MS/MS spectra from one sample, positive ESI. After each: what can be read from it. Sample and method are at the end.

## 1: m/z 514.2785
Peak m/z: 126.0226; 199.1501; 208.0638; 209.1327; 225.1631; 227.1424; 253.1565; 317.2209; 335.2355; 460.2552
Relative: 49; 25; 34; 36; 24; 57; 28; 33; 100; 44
label: C2H8NO3S+; C15H19+; C7H14NO4S+; C16H17+; C17H21+; C16H19O+; -; -; C24H31O+; C26H38NO4S+ (loss of 3 H2O)
Composition C26H44NO7S+; not identified further. Class: Steroids and steroid derivatives. Retention 3.5 min.

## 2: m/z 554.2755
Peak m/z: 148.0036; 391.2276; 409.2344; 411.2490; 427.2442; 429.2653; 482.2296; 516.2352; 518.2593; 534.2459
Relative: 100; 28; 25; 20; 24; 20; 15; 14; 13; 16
Likely formula C26H45NO8S ([M+Na]+, ion C26H45NNaO8S+). Retention 3.5 min.
Chance of each structure for C26H45NO8S [M+Na]+: CC(CCC(=O)NCCS(=O)(=O)O)C1CCC2C3C(O)C(O)C4CC(O)CCC4(C)C3CC(O)C12C (in silico) (0.08); CC(CCC(=O)NCCS(=O)(=O)O)C1CCC2C3C(O)CC4C(O)C(O)CCC4(C)C3CC(O)C12C (0.06); CC(CCC(=O)NCCS(=O)(=O)O)C1CCC2(O)C3C(O)CC4CC(O)CC(O)C4(C)C3CCC12C (0.05); something else (0.81)

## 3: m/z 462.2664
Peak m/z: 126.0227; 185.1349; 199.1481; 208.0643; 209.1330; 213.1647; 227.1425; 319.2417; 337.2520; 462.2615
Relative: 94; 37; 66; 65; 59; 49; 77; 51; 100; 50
label: C2H8NO3S+; C11H21S+; C15H19+; C7H14NO4S+; C16H17+; C16H21+; C16H19O+; C24H31+; C24H33O+; -
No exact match. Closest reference: Taurodeoxycholic acid, CC(CCC(=O)NCCS(=O)(=O)O)C1CCC2C3CCC4CC(O)CCC4(C)C3CC(O)C12C ([M+H-2H2O]+ 464.2829), shifted by -2.0157 (-H2). Ion formula C26H40NO4S+. Treat the relationship as a lead only. Retention 3.8 min.

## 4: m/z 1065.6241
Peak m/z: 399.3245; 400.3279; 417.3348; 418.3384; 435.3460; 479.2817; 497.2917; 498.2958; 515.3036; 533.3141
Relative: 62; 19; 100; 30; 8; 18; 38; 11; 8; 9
label: C27H43O2+; -; C27H45O3+; -; C27H47O4+; -; -; -; -; -
Composition C54H97O16S2+; not identified further. Retention 4.5 min.
Chance of each structure for C27H48O8S [2M+H]+: 5b-Cyprinol sulfate, CC(CCCC(CO)COS(=O)(=O)O)C1CCC2C3C(O)CC4CC(O)CCC4(C)C3CC(O)C12C (0.24); CC(CCCC(CO)COS(=O)(=O)O)C1CCC2C3C(O)CC4CC(O)CCC4(C)C3C(O)CC12C (0.07); CC(CCCC(C)(O)COS(=O)(=O)O)C1CCC2C3C(O)CC4CC(O)CCC4(C)C3CC(O)C12C (0.03); something else (0.66)

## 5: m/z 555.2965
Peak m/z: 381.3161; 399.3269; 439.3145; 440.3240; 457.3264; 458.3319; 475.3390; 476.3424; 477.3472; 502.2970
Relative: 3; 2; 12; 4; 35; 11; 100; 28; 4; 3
label: -; -; -; -; C27H46NaO4+ (loss of H2O4S); -; C27H48NaO5+ (loss of SO3); -; -; -
Composition C27H48NaO8S+; not identified further. Retention 4.6 min.

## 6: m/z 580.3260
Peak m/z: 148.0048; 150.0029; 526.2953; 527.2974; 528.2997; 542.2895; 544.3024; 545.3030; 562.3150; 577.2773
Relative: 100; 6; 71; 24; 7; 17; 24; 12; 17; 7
label: C2H7NNaO3S+; C3H4NO6+; -; -; -; -; -; -; C29H49NNaO6S+ (loss of H2O); -
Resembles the [M+Na]+ spectrum of (((3a,7a,14a)-3,7,14-trihydroxy-24-oxocholan-24-yl)amino)ethanesulfonic acid (CC(CCC(=O)NCCS(=O)(=O)O)C1CCC2(O)C3C(O)CC4CC(O)CCC4(C)C3CCC12C, m/z 538.2809); the precursor differs by +C3H6. Formula C29H51NO7S, [M+Na]+. The formula is firmer than the structure. Retention 4.9 min.

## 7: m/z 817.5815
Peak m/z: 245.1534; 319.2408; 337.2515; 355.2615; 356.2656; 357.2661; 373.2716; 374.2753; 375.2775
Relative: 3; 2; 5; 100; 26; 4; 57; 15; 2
label: -; -; C24H33O+; C24H35O2+; -; -; C24H37O3+; -; -
Composition C48H81O10+; not identified further. Retention 5.0 min.
Chance of each structure for C24H40O5 [2M+H]+: cholic acid, CC(CCC(=O)O)C1CCC2C3C(O)CC4CC(O)CCC4(C)C3CC(O)C12C (0.30); something else (0.70)

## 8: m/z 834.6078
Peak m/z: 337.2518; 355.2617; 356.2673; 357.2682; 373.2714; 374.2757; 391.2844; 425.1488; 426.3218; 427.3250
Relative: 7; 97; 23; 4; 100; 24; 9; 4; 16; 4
label: C24H33O+; C24H35O2+; -; -; C24H37O3+; -; C24H39O4+; -; C24H44NO5+; -
Composition C48H84NO10+; not identified further. Class: Steroids and steroid derivatives. Retention 5.0 min.

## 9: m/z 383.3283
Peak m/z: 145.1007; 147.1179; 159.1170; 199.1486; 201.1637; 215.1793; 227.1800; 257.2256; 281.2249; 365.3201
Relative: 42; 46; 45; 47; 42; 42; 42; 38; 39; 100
label: C11H13+; C11H15+; C12H15+; C15H19+; C15H21+; C16H23+; C17H23+; C19H29+; C21H29+; C27H41+ (loss of H2O)
Composition C27H43O+; not identified further. Retention 5.3 min.

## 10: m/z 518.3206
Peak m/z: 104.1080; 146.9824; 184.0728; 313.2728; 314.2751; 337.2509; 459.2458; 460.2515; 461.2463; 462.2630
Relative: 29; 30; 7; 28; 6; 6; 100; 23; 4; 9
label: C5H14NO+; C2H5NaO4P+; -; C19H37O3+; -; -; C21H41NaO7P+ (loss of C3H9N); -; -; C20H42NNaO7P+ (loss of C4H8)
[M+Na]+ of LPC 16:0, C24H50NO7P. Retention 5.9 min.

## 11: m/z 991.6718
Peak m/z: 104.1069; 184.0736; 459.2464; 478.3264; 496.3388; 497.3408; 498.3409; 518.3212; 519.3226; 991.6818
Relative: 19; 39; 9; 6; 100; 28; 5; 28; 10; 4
label: C5H14NO+; C5H15NO4P+; -; -; -; -; -; -; -; C48H101N2O14P2+ (precursor)
Composition C48H101N2O14P2+; not identified further. Class: Glycerophospholipids. Retention 5.9 min.

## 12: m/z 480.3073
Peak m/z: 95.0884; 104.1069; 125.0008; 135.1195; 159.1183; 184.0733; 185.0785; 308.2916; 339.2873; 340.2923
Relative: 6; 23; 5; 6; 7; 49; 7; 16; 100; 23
label: -; C5H14NO+; C2H6O4P+; -; C12H15+; C5H15NO4P+; -; -; C21H39O3+; -
Composition C23H47NO7P+; not identified further. Class: Glycerophospholipids. Retention 6.0 min.

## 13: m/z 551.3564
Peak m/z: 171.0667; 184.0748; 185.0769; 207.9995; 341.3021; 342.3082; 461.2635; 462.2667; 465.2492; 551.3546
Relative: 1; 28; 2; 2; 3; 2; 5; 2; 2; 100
Unknown. Retention 6.5 min.

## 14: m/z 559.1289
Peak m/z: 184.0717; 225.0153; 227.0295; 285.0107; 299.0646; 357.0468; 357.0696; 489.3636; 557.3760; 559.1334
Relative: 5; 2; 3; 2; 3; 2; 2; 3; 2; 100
Unassigned. Retention 7.6 min.

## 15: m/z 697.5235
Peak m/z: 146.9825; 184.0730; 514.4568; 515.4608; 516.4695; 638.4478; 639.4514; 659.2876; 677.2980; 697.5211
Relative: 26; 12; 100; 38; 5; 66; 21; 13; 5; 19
label: C2H5NaO4P+; -; -; -; -; -; -; -; -; C37H75N2NaO6P+ (precursor)
Likely formula C37H75N2O6P ([M+Na]+, ion C37H75N2NaO6P+). Class: Sphingolipids. Retention 7.9 min.

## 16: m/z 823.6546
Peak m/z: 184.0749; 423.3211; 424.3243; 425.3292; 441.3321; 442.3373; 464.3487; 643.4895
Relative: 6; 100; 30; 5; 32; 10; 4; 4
label: -; C27H44NaO2+; -; -; C27H46NaO3+; -; -; -
Composition C54H88NaO4+; not identified further. Retention 8.0 min.

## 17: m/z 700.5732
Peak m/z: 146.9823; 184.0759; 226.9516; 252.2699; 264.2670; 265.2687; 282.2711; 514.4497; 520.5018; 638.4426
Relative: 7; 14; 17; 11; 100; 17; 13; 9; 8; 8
label: -; -; -; C17H34N+; C18H34N+; -; -; C30H60NO5+; -; -
Head-group and chain ions give hexosylceramide: HexCer 18:1;O2/16:0, C40H77NO8, [M+H]+. Double-bond positions are not determined. Retention 8.7 min.

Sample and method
Source given for the study: animalia
Instrument: maXis
Preparation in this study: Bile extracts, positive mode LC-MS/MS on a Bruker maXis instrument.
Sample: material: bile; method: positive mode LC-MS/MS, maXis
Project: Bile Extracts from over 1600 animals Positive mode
